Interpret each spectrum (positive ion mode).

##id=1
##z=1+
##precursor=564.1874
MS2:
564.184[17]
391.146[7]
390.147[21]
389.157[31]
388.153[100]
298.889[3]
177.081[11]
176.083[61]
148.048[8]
C25H31ClN5O8+; most likely C25H30ClN5O8 as [M+H]+. No structure assigned. Class: Diazinanes. (p = 0.98). RT = 2.5 min.
Possible structures for C25H30ClN5O8 [M+H]+ (probability): O=C(O)C1OC(Oc2ccc(N3CCN(CCCn4nc5ccccn5c4=O)CC3)cc2Cl)C(O)C(O)C1O (in silico), p=0.21 | other, p=0.79

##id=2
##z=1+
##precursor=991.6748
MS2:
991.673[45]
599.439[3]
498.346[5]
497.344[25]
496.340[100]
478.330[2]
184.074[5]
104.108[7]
Composition C48H101N2O14P2+; not identified further. Class: Glycerophospholipids. (p = 0.98). RT = 6.5 min

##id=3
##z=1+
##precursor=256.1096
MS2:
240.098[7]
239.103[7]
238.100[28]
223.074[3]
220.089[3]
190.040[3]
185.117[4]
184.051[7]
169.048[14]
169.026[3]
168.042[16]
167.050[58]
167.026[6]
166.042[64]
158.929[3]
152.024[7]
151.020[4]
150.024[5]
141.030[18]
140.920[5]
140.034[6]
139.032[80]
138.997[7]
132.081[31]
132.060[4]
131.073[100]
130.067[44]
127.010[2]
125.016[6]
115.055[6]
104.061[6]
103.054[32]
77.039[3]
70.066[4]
Tentative: Radafaxine (C13H18ClNO2, [M+H]+), CC1NC(C)(C)COC1(O)c1cccc(Cl)c1, or a close isomer. (Oxazinanes). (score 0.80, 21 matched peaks). RT = 3.1 min

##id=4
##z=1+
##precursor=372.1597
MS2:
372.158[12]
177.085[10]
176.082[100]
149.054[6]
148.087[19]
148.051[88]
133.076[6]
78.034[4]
C19H22ClN5O, seen as [M+H]+. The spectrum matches Trazodone, O=c1n(CCCN2CCN(c3cccc(Cl)c3)CC2)nc2ccccn12 (MSI level 2). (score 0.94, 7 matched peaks). RT = 3.8 min

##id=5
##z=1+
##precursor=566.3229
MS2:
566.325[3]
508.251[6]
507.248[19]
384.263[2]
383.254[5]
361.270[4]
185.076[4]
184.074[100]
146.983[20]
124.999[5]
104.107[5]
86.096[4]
Composition C28H50NNaO7P+; not identified further. Class: Glycerophospholipids. Another ion of the same compound would help confirm this. (p = 0.97). RT = 6.2 min

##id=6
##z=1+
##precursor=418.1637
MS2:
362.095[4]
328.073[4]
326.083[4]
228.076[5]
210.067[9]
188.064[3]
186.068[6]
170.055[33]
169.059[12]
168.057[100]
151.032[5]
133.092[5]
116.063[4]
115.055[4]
Composition C19H29ClNO7+; not identified further. Class: Organooxygen compounds. (p = 0.98). RT = 3.2 min

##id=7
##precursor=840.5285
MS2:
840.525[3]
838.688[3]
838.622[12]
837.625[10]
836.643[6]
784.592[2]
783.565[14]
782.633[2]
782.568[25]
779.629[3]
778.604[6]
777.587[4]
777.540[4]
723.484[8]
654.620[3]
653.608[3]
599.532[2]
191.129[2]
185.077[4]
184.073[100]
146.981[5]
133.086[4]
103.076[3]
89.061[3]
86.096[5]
Not annotated. RT = 8.9 min

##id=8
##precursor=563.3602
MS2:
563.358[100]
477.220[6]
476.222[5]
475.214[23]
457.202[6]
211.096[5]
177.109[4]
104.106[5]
Unknown. RT = 6.6 min

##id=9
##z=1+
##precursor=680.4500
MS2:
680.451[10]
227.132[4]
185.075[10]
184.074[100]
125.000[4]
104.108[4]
Composition C34H67NO10P+; not identified further. Class: Glycerophospholipids. (p = 0.99). RT = 7.7 min

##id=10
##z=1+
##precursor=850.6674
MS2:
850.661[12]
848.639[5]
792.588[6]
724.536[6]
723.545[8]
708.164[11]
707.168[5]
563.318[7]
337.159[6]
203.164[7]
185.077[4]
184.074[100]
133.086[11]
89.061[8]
Lipid: PC O-42:5 (C50H92NO7P, [M+H]+). RT = 9.5 min

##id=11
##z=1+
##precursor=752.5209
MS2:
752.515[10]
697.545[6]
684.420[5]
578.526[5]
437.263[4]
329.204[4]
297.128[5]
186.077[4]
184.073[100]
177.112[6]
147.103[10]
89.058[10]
[M+H]+ of PC 34:5, C42H74NO8P (rule-based lipid annotation). RT = 9.6 min

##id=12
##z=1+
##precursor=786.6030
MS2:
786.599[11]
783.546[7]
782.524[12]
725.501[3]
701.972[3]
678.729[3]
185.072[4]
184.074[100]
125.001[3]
PC 36:2, C44H84NO8P, [M+H]+; phosphatidylcholine by its class-specific fragments. RT = 6.6 min

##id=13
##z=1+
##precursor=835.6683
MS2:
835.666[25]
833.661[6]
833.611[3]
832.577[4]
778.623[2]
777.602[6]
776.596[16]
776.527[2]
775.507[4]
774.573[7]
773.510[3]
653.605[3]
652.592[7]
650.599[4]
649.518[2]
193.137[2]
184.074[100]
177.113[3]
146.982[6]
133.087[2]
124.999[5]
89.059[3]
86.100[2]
Composition C47H93N2NaO6P+; not identified further. (p = 0.93). RT = 9.8 min

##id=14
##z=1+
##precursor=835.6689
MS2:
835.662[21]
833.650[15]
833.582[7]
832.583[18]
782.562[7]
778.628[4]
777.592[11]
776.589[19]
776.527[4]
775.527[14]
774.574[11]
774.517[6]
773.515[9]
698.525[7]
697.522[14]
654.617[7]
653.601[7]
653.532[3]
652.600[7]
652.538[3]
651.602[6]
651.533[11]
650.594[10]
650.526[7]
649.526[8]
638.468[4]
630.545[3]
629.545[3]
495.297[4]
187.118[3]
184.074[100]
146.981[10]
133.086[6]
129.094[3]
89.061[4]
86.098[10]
Composition C47H93N2NaO6P+; not identified further. Class: Sphingolipids. (p = 0.93). RT = 9.3 min

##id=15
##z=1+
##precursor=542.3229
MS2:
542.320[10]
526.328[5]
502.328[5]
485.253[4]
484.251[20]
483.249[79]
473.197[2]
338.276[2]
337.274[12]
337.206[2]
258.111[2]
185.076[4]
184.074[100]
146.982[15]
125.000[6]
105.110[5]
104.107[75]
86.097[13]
Composition C26H50NNaO7P+; not identified further. Class: Glycerophospholipids. (p = 0.97). RT = 6.3 min

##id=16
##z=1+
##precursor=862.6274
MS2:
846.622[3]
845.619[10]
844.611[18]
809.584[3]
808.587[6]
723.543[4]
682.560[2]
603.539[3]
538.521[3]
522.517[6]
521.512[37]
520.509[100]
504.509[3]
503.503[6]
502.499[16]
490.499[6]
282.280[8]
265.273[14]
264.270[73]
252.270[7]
C46H87NO13, seen as [M+H]+: Hex2Cer 18:1;O2/16:0. Double-bond positions are not determined. Belongs to dihexosylceramide. RT = 9.5 min

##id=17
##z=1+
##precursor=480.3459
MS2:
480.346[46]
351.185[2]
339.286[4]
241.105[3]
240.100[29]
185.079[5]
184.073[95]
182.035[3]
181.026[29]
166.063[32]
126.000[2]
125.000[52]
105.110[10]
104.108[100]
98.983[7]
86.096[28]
C24H51NO6P+; most likely C24H50NO6P as [M+H]+. No structure assigned. Class: Glycerophospholipids. (p = 0.99). RT = 6.6 min

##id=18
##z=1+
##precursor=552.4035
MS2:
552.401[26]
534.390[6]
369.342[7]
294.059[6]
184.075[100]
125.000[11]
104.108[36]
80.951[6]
Level 3: LPC 20:0 | C28H58NO7P | [M+H]+. RT = 7.7 min

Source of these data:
Sample origin: Homo sapiens
MS platform: maXis
Sample: material: blood serum; clinical group: inflammatory bowel disease
Title: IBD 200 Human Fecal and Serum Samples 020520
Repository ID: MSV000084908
